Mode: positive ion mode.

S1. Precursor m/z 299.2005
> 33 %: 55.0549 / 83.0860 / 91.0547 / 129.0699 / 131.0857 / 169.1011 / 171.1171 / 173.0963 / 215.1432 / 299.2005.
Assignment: Composition C20H27O2+; not identified further. (p = 1.00). Observed at 551 s.
Assigned peaks: m/z 55.0549 C4H7+; m/z 83.0860 C6H11+; m/z 91.0547 C7H7+; m/z 129.0699 C10H9+ loss of C10H18O2; m/z 131.0857 C10H11+ loss of C10H16O2; m/z 169.1011 C13H13+ loss of C7H14O2; m/z 171.1171 C13H15+ loss of C7H12O2; m/z 173.0963 C12H13O+ loss of C8H14O; m/z 215.1432 C15H19O+ loss of C5H8O; m/z 299.2005 C20H27O2+ (precursor)
Candidates for C20H28O3 [M+H-H2O]+, with the chance of each: 15-deoxy-PGJ2, CCCCCC=CC=C1C(=O)C=CC1CC=CCCCC(=O)O (20%); CCC=CCC1C(=O)C=CC1CC=CCC=CCCCC(=O)O (9%); CCC=CC=COC=CC=CCC=CCC=CCCCC(=O)O (5%); something else (66%)

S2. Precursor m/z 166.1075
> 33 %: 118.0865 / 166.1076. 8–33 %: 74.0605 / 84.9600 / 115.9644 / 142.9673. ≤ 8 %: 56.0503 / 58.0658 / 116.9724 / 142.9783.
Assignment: Composition C6H16NO4+; not identified further. (p = 0.93). Observed at 502 s.
Assigned peaks: m/z 56.0503 C3H6N+ loss of C3H10O4; m/z 58.0658 C3H8N+ loss of C3H8O4; m/z 74.0605 C3H8NO+ loss of C3H8O3; m/z 118.0865 C5H12NO2+ loss of CH4O2; m/z 166.1076 C6H16NO4+ (precursor)
Candidates for C6H15NO4 [M+H]+, with the chance of each: 2-hydroxy-N,N-bis(2-hydroxyethyl)ethanamine oxide, [O-][N+](CCO)(CCO)CCO (48%); something else (52%)

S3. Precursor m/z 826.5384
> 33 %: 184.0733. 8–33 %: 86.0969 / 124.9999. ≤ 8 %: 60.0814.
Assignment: Level 3: PC 40:10 | C48H76NO8P | [M+H]+. Sum composition; the individual chains are not resolved. Observed at 597 s.
Assigned peaks: m/z 60.0814 C3H10N+; m/z 86.0969 C5H12N+; m/z 124.9999 C2H6O4P+; m/z 184.0733 C5H15NO4P+

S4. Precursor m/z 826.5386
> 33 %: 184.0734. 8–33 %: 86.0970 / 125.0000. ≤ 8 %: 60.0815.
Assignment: [M+H]+ of PC 40:10, C48H76NO8P (rule-based lipid annotation). Only the total of carbons and double bonds is known. Observed at 614 s.
Assigned peaks: m/z 60.0815 C3H10N+; m/z 86.0970 C5H12N+; m/z 125.0000 C2H6O4P+; m/z 184.0734 C5H15NO4P+

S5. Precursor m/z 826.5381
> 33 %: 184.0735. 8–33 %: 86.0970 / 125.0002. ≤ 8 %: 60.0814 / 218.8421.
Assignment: Level 3: PC 40:10 | C48H76NO8P | [M+H]+. Observed at 560 s.
Assigned peaks: m/z 60.0814 C3H10N+; m/z 86.0970 C5H12N+; m/z 125.0002 C2H6O4P+; m/z 184.0735 C5H15NO4P+

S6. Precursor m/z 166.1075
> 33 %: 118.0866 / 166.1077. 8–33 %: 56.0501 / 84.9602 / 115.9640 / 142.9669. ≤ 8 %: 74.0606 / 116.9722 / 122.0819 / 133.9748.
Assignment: Composition C6H16NO4+; not identified further. (p = 0.93). Observed at 496 s.
Assigned peaks: m/z 56.0501 C3H6N+ loss of C3H10O4; m/z 74.0606 C3H8NO+ loss of C3H8O3; m/z 118.0866 C5H12NO2+ loss of CH4O2; m/z 122.0819 C4H12NO3+ loss of C2H4O; m/z 166.1077 C6H16NO4+ (precursor)
Candidates for C6H15NO4 [M+H]+, with the chance of each: 2-hydroxy-N,N-bis(2-hydroxyethyl)ethanamine oxide, [O-][N+](CCO)(CCO)CCO (48%); something else (52%)

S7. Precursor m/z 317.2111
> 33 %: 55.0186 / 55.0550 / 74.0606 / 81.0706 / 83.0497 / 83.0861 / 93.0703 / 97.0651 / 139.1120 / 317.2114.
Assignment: Composition C20H29O3+; not identified further. (p = 1.00). Observed at 570 s.
Assigned peaks: m/z 55.0186 C3H3O+; m/z 55.0550 C4H7+; m/z 81.0706 C6H9+; m/z 83.0497 C5H7O+; m/z 83.0861 C6H11+; m/z 93.0703 C7H9+; m/z 97.0651 C6H9O+; m/z 139.1120 C9H15O+ loss of C11H14O2; m/z 317.2114 C20H29O3+ (precursor)

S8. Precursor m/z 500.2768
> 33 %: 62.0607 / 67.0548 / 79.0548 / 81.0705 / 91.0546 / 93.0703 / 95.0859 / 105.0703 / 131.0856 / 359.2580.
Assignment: Fragments are those of a lysophosphatidylethanolamine. Mass fits LPE 20:5, C25H42NO7P, as [M+H]+. Observed at 559 s.
Assigned peaks: m/z 62.0607 C2H8NO+; m/z 67.0548 C5H7+; m/z 79.0548 C6H7+; m/z 81.0705 C6H9+; m/z 91.0546 C7H7+; m/z 93.0703 C7H9+; m/z 95.0859 C7H11+; m/z 105.0703 C8H9+; m/z 131.0856 C10H11+

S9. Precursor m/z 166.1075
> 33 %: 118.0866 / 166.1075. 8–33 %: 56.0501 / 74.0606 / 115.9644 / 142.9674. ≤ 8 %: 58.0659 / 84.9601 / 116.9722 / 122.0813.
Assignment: Composition C6H16NO4+; not identified further. (p = 0.93). Observed at 520 s.
Assigned peaks: m/z 56.0501 C3H6N+ loss of C3H10O4; m/z 58.0659 C3H8N+ loss of C3H8O4; m/z 74.0606 C3H8NO+ loss of C3H8O3; m/z 118.0866 C5H12NO2+ loss of CH4O2; m/z 122.0813 C4H12NO3+ loss of C2H4O; m/z 166.1075 C6H16NO4+ (precursor)
Candidates for C6H15NO4 [M+H]+, with the chance of each: 2-hydroxy-N,N-bis(2-hydroxyethyl)ethanamine oxide, [O-][N+](CCO)(CCO)CCO (48%); something else (52%)

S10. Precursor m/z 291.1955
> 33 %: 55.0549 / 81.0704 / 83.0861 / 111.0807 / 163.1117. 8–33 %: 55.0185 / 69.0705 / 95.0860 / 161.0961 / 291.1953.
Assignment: Composition C18H27O3+; not identified further. (p = 1.00). Observed at 581 s.
Assigned peaks: m/z 55.0185 C3H3O+; m/z 55.0549 C4H7+; m/z 69.0705 C5H9+; m/z 81.0704 C6H9+; m/z 83.0861 C6H11+; m/z 95.0860 C7H11+ loss of C11H16O3; m/z 111.0807 C7H11O+ loss of C11H16O2; m/z 161.0961 C11H13O+ loss of C7H14O2; m/z 163.1117 C11H15O+ loss of C7H12O2; m/z 291.1953 C18H27O3+ (precursor)

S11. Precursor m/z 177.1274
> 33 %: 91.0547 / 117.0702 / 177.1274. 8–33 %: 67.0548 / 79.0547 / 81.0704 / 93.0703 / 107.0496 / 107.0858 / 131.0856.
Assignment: Composition C12H17O+; not identified further. (p = 1.00). Observed at 593 s.
Assigned peaks: m/z 67.0548 C5H7+ loss of C7H10O; m/z 79.0547 C6H7+ loss of C6H10O; m/z 81.0704 C6H9+ loss of C6H8O; m/z 91.0547 C7H7+ loss of C5H10O; m/z 93.0703 C7H9+ loss of C5H8O; m/z 107.0496 C7H7O+ loss of C5H10; m/z 107.0858 C8H11+ loss of C4H6O; m/z 117.0702 C9H9+ loss of C3H8O; m/z 131.0856 C10H11+ loss of C2H6O; m/z 177.1274 C12H17O+ (precursor)

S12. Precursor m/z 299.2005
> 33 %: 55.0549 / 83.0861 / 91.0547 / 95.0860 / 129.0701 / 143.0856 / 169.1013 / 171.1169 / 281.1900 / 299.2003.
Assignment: Composition C20H27O2+; not identified further. (p = 1.00). Observed at 593 s.
Assigned peaks: m/z 55.0549 C4H7+; m/z 83.0861 C6H11+; m/z 91.0547 C7H7+; m/z 95.0860 C7H11+; m/z 129.0701 C10H9+ loss of C10H18O2; m/z 143.0856 C11H11+ loss of C9H16O2; m/z 169.1013 C13H13+ loss of C7H14O2; m/z 171.1169 C13H15+ loss of C7H12O2; m/z 281.1900 C20H25O+ loss of H2O; m/z 299.2003 C20H27O2+ (precursor)

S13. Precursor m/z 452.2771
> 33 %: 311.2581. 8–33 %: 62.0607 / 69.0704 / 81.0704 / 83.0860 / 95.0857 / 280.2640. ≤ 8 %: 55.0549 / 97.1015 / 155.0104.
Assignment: Level 3: LPE 16:1 | C21H42NO7P | [M+H]+. Double-bond position and branching are not determined. Observed at 563 s.
Assigned peaks: m/z 55.0549 C4H7+; m/z 62.0607 C2H8NO+; m/z 69.0704 C5H9+; m/z 81.0704 C6H9+; m/z 83.0860 C6H11+; m/z 95.0857 C7H11+; m/z 97.1015 C7H13+; m/z 155.0104 C3H8O5P+; m/z 280.2640 C18H34NO+ loss of C3H9O6P; m/z 311.2581 C19H35O3+ loss of C2H8NO4P

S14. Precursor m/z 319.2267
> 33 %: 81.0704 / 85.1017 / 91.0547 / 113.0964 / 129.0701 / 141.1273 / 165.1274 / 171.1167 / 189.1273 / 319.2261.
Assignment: Composition C20H31O3+; not identified further. (p = 1.00). Observed at 610 s.
Assigned peaks: m/z 81.0704 C6H9+; m/z 85.1017 C6H13+; m/z 91.0547 C7H7+; m/z 113.0964 C7H13O+; m/z 129.0701 C10H9+ loss of C10H22O3; m/z 141.1273 C9H17O+ loss of C11H14O2; m/z 165.1274 C11H17O+ loss of C9H14O2; m/z 171.1167 C13H15+ loss of C7H16O3; m/z 189.1273 C13H17O+ loss of C7H14O2; m/z 319.2261 C20H31O3+ (precursor)

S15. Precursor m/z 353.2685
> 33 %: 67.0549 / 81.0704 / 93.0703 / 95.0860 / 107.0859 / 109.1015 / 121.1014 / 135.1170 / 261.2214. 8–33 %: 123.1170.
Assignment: Composition C21H37O4+; not identified further. Likely class: Fatty Acyls. (p = 1.00). Observed at 544 s.
Assigned peaks: m/z 67.0549 C5H7+; m/z 81.0704 C6H9+; m/z 93.0703 C7H9+; m/z 95.0860 C7H11+; m/z 107.0859 C8H11+; m/z 109.1015 C8H13+; m/z 121.1014 C9H13+; m/z 123.1170 C9H15+; m/z 135.1170 C10H15+; m/z 261.2214 C18H29O+ loss of C3H8O3

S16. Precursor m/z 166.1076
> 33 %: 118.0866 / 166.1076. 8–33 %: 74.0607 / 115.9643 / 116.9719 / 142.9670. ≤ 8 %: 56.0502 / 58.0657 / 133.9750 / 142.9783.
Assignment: Composition C6H16NO4+; not identified further. (p = 0.93). Observed at 490 s.
Assigned peaks: m/z 56.0502 C3H6N+ loss of C3H10O4; m/z 58.0657 C3H8N+ loss of C3H8O4; m/z 74.0607 C3H8NO+ loss of C3H8O3; m/z 118.0866 C5H12NO2+ loss of CH4O2; m/z 166.1076 C6H16NO4+ (precursor)
Candidates for C6H15NO4 [M+H]+, with the chance of each: 2-hydroxy-N,N-bis(2-hydroxyethyl)ethanamine oxide, [O-][N+](CCO)(CCO)CCO (48%); something else (52%)

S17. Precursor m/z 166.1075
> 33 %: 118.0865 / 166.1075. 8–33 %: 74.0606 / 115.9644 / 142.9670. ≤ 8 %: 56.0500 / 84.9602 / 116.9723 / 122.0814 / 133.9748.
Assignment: Composition C6H16NO4+; not identified further. (p = 0.93). Observed at 513 s.
Assigned peaks: m/z 56.0500 C3H6N+ loss of C3H10O4; m/z 74.0606 C3H8NO+ loss of C3H8O3; m/z 118.0865 C5H12NO2+ loss of CH4O2; m/z 122.0814 C4H12NO3+ loss of C2H4O; m/z 166.1075 C6H16NO4+ (precursor)
Candidates for C6H15NO4 [M+H]+, with the chance of each: 2-hydroxy-N,N-bis(2-hydroxyethyl)ethanamine oxide, [O-][N+](CCO)(CCO)CCO (48%); something else (52%)

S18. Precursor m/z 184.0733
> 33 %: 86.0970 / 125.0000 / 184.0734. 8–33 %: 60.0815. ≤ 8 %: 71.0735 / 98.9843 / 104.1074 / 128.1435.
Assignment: Composition C5H15NO4P+; not identified further. (p = 1.00). Observed at 571 s.
Assigned peaks: m/z 60.0815 C3H10N+ loss of C2H5O4P; m/z 86.0970 C5H12N+ loss of H3PO4; m/z 125.0000 C2H6O4P+ loss of C3H9N; m/z 184.0734 C5H15NO4P+ (precursor)

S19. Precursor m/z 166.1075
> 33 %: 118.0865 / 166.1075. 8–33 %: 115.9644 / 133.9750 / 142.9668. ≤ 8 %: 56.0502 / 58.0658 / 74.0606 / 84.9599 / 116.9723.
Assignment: Composition C6H16NO4+; not identified further. (p = 0.93). Observed at 546 s.
Assigned peaks: m/z 56.0502 C3H6N+ loss of C3H10O4; m/z 58.0658 C3H8N+ loss of C3H8O4; m/z 74.0606 C3H8NO+ loss of C3H8O3; m/z 118.0865 C5H12NO2+ loss of CH4O2; m/z 166.1075 C6H16NO4+ (precursor)
Candidates for C6H15NO4 [M+H]+, with the chance of each: 2-hydroxy-N,N-bis(2-hydroxyethyl)ethanamine oxide, [O-][N+](CCO)(CCO)CCO (48%); something else (52%)

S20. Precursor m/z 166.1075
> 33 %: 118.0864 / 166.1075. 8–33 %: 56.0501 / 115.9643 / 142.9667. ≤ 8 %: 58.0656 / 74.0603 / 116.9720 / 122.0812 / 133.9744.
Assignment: Composition C6H16NO4+; not identified further. (p = 0.93). Observed at 539 s.
Assigned peaks: m/z 56.0501 C3H6N+ loss of C3H10O4; m/z 58.0656 C3H8N+ loss of C3H8O4; m/z 74.0603 C3H8NO+ loss of C3H8O3; m/z 118.0864 C5H12NO2+ loss of CH4O2; m/z 122.0812 C4H12NO3+ loss of C2H4O; m/z 166.1075 C6H16NO4+ (precursor)
Candidates for C6H15NO4 [M+H]+, with the chance of each: 2-hydroxy-N,N-bis(2-hydroxyethyl)ethanamine oxide, [O-][N+](CCO)(CCO)CCO (48%); something else (52%)

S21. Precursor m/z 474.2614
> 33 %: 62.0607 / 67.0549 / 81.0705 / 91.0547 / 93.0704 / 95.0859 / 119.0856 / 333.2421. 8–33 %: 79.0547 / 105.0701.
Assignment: Fragments are those of a lysophosphatidylethanolamine. Mass fits LPE 18:4, C23H40NO7P, as [M+H]+. Observed at 536 s.
Assigned peaks: m/z 62.0607 C2H8NO+; m/z 67.0549 C5H7+; m/z 79.0547 C6H7+; m/z 81.0705 C6H9+; m/z 91.0547 C7H7+; m/z 93.0704 C7H9+; m/z 95.0859 C7H11+; m/z 105.0701 C8H9+; m/z 119.0856 C9H11+

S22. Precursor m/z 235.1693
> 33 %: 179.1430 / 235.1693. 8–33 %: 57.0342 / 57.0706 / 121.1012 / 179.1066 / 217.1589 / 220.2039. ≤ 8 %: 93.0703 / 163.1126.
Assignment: Composition C15H23O2+; not identified further. (p = 1.00). Observed at 532 s.
Assigned peaks: m/z 57.0342 C3H5O+ loss of C12H18O; m/z 57.0706 C4H9+ loss of C11H14O2; m/z 93.0703 C7H9+ loss of C8H14O2; m/z 121.1012 C9H13+ loss of C6H10O2; m/z 163.1126 C11H15O+ loss of C4H8O; m/z 179.1066 C11H15O2+ loss of C4H8; m/z 179.1430 C12H19O+ loss of C3H4O; m/z 217.1589 C15H21O+ loss of H2O; m/z 235.1693 C15H23O2+ (precursor)

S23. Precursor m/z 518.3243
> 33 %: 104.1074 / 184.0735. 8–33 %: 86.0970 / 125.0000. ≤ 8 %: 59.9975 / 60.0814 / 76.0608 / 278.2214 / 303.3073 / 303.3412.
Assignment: Fragments are those of a lysophosphatidylcholine. Mass fits LPC 18:3, C26H48NO7P, as [M+H]+. Observed at 565 s.
Assigned peaks: m/z 60.0814 C3H10N+; m/z 86.0970 C5H12N+; m/z 104.1074 C5H14NO+; m/z 125.0000 C2H6O4P+; m/z 184.0735 C5H15NO4P+

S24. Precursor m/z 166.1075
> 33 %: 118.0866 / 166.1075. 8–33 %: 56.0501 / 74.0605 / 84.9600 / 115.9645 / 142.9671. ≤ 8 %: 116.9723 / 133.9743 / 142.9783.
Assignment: Composition C6H16NO4+; not identified further. (p = 0.93). Observed at 508 s.
Assigned peaks: m/z 56.0501 C3H6N+ loss of C3H10O4; m/z 74.0605 C3H8NO+ loss of C3H8O3; m/z 118.0866 C5H12NO2+ loss of CH4O2; m/z 166.1075 C6H16NO4+ (precursor)
Candidates for C6H15NO4 [M+H]+, with the chance of each: 2-hydroxy-N,N-bis(2-hydroxyethyl)ethanamine oxide, [O-][N+](CCO)(CCO)CCO (48%); something else (52%)

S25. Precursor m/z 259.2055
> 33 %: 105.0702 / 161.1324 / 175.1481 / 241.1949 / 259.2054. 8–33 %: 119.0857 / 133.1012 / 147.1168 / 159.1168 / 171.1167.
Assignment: Composition C18H27O+; not identified further. Likely class: Fatty Acyls. (p = 1.00). Observed at 530 s.
Assigned peaks: m/z 105.0702 C8H9+ loss of C10H18O; m/z 119.0857 C9H11+ loss of C9H16O; m/z 133.1012 C10H13+ loss of C8H14O; m/z 147.1168 C11H15+ loss of C7H12O; m/z 159.1168 C12H15+ loss of C6H12O; m/z 161.1324 C12H17+ loss of C6H10O; m/z 171.1167 C13H15+ loss of C5H12O; m/z 175.1481 C13H19+ loss of C5H8O; m/z 241.1949 C18H25+ loss of H2O; m/z 259.2054 C18H27O+ (precursor)

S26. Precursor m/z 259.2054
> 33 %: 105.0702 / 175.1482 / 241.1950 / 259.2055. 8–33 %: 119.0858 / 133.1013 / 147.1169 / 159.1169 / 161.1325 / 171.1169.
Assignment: Composition C18H27O+; not identified further. Likely class: Fatty Acyls. (p = 1.00). Observed at 567 s.
Assigned peaks: m/z 105.0702 C8H9+ loss of C10H18O; m/z 119.0858 C9H11+ loss of C9H16O; m/z 133.1013 C10H13+ loss of C8H14O; m/z 147.1169 C11H15+ loss of C7H12O; m/z 159.1169 C12H15+ loss of C6H12O; m/z 161.1325 C12H17+ loss of C6H10O; m/z 171.1169 C13H15+ loss of C5H12O; m/z 175.1482 C13H19+ loss of C5H8O; m/z 241.1950 C18H25+ loss of H2O; m/z 259.2055 C18H27O+ (precursor)

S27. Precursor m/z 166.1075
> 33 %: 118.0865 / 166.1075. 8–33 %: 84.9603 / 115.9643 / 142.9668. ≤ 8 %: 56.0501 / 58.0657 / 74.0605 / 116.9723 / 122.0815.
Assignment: Composition C6H16NO4+; not identified further. (p = 0.93). Observed at 525 s.
Assigned peaks: m/z 56.0501 C3H6N+ loss of C3H10O4; m/z 58.0657 C3H8N+ loss of C3H8O4; m/z 74.0605 C3H8NO+ loss of C3H8O3; m/z 118.0865 C5H12NO2+ loss of CH4O2; m/z 122.0815 C4H12NO3+ loss of C2H4O; m/z 166.1075 C6H16NO4+ (precursor)
Candidates for C6H15NO4 [M+H]+, with the chance of each: 2-hydroxy-N,N-bis(2-hydroxyethyl)ethanamine oxide, [O-][N+](CCO)(CCO)CCO (48%); something else (52%)

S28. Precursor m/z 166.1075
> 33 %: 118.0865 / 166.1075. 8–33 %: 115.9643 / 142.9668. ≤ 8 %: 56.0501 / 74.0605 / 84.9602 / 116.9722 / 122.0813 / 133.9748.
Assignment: Composition C6H16NO4+; not identified further. (p = 0.93). Observed at 533 s.
Assigned peaks: m/z 56.0501 C3H6N+ loss of C3H10O4; m/z 74.0605 C3H8NO+ loss of C3H8O3; m/z 118.0865 C5H12NO2+ loss of CH4O2; m/z 122.0813 C4H12NO3+ loss of C2H4O; m/z 166.1075 C6H16NO4+ (precursor)
Candidates for C6H15NO4 [M+H]+, with the chance of each: 2-hydroxy-N,N-bis(2-hydroxyethyl)ethanamine oxide, [O-][N+](CCO)(CCO)CCO (48%); something else (52%)

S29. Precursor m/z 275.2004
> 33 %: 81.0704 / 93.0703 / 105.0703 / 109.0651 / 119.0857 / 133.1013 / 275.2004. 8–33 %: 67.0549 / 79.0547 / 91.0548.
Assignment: Composition C18H27O2+; not identified further. Likely class: Fatty Acyls. (p = 1.00). Observed at 559 s.
Assigned peaks: m/z 67.0549 C5H7+; m/z 79.0547 C6H7+ loss of C12H20O2; m/z 81.0704 C6H9+ loss of C12H18O2; m/z 91.0548 C7H7+ loss of C11H20O2; m/z 93.0703 C7H9+ loss of C11H18O2; m/z 105.0703 C8H9+ loss of C10H18O2; m/z 109.0651 C7H9O+ loss of C11H18O; m/z 119.0857 C9H11+ loss of C9H16O2; m/z 133.1013 C10H13+ loss of C8H14O2; m/z 275.2004 C18H27O2+ (precursor)

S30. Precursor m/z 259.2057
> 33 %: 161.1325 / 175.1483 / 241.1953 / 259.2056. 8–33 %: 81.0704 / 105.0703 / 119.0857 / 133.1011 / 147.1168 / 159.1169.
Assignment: Composition C18H27O+; not identified further. Likely class: Fatty Acyls. (p = 1.00). Observed at 572 s.
Assigned peaks: m/z 81.0704 C6H9+ loss of C12H18O; m/z 105.0703 C8H9+ loss of C10H18O; m/z 119.0857 C9H11+ loss of C9H16O; m/z 133.1011 C10H13+ loss of C8H14O; m/z 147.1168 C11H15+ loss of C7H12O; m/z 159.1169 C12H15+ loss of C6H12O; m/z 161.1325 C12H17+ loss of C6H10O; m/z 175.1483 C13H19+ loss of C5H8O; m/z 241.1953 C18H25+ loss of H2O; m/z 259.2056 C18H27O+ (precursor)

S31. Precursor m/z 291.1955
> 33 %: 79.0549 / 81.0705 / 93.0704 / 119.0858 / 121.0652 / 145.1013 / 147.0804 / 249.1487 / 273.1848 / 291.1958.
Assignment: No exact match. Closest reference: FA 18:4;O ([M+H]+ 293.2111), shifted by -2.0157 (-H2). 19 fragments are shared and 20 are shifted. So [M+H]+ of C18H26O3. Most simply two fewer hydrogens (one more ring or double bond), position undetermined. The link is tentative. Observed at 496 s.
Assigned peaks: m/z 79.0549 C6H7+; m/z 81.0705 C6H9+; m/z 93.0704 C7H9+ loss of C11H18O3; m/z 119.0858 C9H11+ loss of C9H16O3; m/z 121.0652 C8H9O+ loss of C10H18O2; m/z 145.1013 C11H13+ loss of C7H14O3; m/z 147.0804 C10H11O+ loss of C8H16O2; m/z 273.1848 C18H25O2+ loss of H2O; m/z 291.1958 C18H27O3+ (precursor)

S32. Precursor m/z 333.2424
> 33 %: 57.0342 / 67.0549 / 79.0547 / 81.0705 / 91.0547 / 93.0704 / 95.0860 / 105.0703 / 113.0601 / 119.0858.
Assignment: Composition C21H33O3+; not identified further. (p = 1.00). Observed at 525 s.
Assigned peaks: m/z 57.0342 C3H5O+; m/z 67.0549 C5H7+; m/z 79.0547 C6H7+; m/z 81.0705 C6H9+; m/z 91.0547 C7H7+; m/z 93.0704 C7H9+; m/z 95.0860 C7H11+; m/z 105.0703 C8H9+; m/z 113.0601 C6H9O2+; m/z 119.0858 C9H11+

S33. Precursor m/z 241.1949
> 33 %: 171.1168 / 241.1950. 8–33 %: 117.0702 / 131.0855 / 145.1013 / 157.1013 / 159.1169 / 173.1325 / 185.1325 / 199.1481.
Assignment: Composition C18H25+; not identified further. (p = 0.99). Observed at 530 s.
Assigned peaks: m/z 117.0702 C9H9+ loss of C9H16; m/z 131.0855 C10H11+ loss of C8H14; m/z 145.1013 C11H13+ loss of C7H12; m/z 157.1013 C12H13+ loss of C6H12; m/z 159.1169 C12H15+ loss of C6H10; m/z 171.1168 C13H15+ loss of C5H10; m/z 173.1325 C13H17+ loss of C5H8; m/z 185.1325 C14H17+ loss of C4H8; m/z 199.1481 C15H19+ loss of C3H6; m/z 241.1950 C18H25+ (precursor)

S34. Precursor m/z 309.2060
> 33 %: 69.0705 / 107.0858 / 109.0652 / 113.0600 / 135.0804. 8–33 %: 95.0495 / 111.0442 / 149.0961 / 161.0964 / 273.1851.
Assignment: Composition C18H29O4+; not identified further. (p = 0.97). Observed at 503 s.
Assigned peaks: m/z 69.0705 C5H9+; m/z 95.0495 C6H7O+; m/z 107.0858 C8H11+; m/z 109.0652 C7H9O+; m/z 111.0442 C6H7O2+ loss of C12H22O2; m/z 113.0600 C6H9O2+ loss of C12H20O2; m/z 135.0804 C9H11O+ loss of C9H18O3; m/z 149.0961 C10H13O+ loss of C8H16O3; m/z 161.0964 C11H13O+ loss of C7H16O3; m/z 273.1851 C18H25O2+ loss of 2 H2O
Candidates for C18H28O4 [M+H]+, with the chance of each: 9-L1-PhytoP (LMFA02030005), CCC1=C(C=CC(O)CCCCCCCC(=O)O)CCC1=O (11%); something else (89%)

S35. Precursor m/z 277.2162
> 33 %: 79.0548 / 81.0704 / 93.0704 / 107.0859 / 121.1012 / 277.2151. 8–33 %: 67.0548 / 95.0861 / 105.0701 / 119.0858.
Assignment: Composition C18H29O2+; not identified further. (p = 1.00). Observed at 587 s.
Assigned peaks: m/z 67.0548 C5H7+; m/z 79.0548 C6H7+ loss of C12H22O2; m/z 81.0704 C6H9+ loss of C12H20O2; m/z 93.0704 C7H9+ loss of C11H20O2; m/z 95.0861 C7H11+ loss of C11H18O2; m/z 105.0701 C8H9+ loss of C10H20O2; m/z 107.0859 C8H11+ loss of C10H18O2; m/z 119.0858 C9H11+ loss of C9H18O2; m/z 121.1012 C9H13+ loss of C9H16O2; m/z 277.2151 C18H29O2+ (precursor)

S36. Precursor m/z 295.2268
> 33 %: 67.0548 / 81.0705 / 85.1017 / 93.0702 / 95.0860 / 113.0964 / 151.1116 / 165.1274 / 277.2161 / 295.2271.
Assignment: Ion C18H31O3+, likely [M+H]+ of C18H30O3; structure open. (p = 0.70). Observed at 606 s.
Assigned peaks: m/z 67.0548 C5H7+; m/z 81.0705 C6H9+; m/z 85.1017 C6H13+; m/z 93.0702 C7H9+; m/z 95.0860 C7H11+; m/z 113.0964 C7H13O+ loss of C11H18O2; m/z 151.1116 C10H15O+ loss of C8H16O2; m/z 165.1274 C11H17O+ loss of C7H14O2; m/z 295.2271 C18H31O3+ (precursor)
Candidates for C18H30O3 [M+H]+, with the chance of each: 8-(5-hexylfuran-2-yl)octanoic acid, CCCCCCc1ccc(CCCCCCCC(=O)O)o1 (23%); something else (77%)

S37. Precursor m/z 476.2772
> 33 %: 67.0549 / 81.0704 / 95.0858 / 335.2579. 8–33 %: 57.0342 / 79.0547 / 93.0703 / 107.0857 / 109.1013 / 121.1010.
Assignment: LPE 18:3, C23H42NO7P, [M+H]+; lysophosphatidylethanolamine by its class-specific fragments. Observed at 550 s.
Assigned peaks: m/z 57.0342 C3H5O+; m/z 67.0549 C5H7+; m/z 79.0547 C6H7+; m/z 81.0704 C6H9+; m/z 93.0703 C7H9+; m/z 95.0858 C7H11+; m/z 107.0857 C8H11+; m/z 109.1013 C8H13+; m/z 121.1010 C9H13+

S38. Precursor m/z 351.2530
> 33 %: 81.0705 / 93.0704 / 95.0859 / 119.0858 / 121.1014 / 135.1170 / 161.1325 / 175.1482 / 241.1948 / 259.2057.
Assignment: Composition C21H35O4+; not identified further. (p = 1.00). Observed at 516 s.
Assigned peaks: m/z 81.0705 C6H9+; m/z 93.0704 C7H9+; m/z 95.0859 C7H11+; m/z 119.0858 C9H11+; m/z 121.1014 C9H13+; m/z 135.1170 C10H15+; m/z 161.1325 C12H17+ loss of C9H18O4; m/z 175.1482 C13H19+ loss of C8H16O4; m/z 259.2057 C18H27O+ loss of C3H8O3

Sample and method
Sample origin: Saccharina latissima
Acquired on: Q Exactive HF
Preparation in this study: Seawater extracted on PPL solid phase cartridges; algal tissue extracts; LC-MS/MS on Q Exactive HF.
Sample metadata: setting: kelp forest site 1; material: algal tissue extract
Dataset: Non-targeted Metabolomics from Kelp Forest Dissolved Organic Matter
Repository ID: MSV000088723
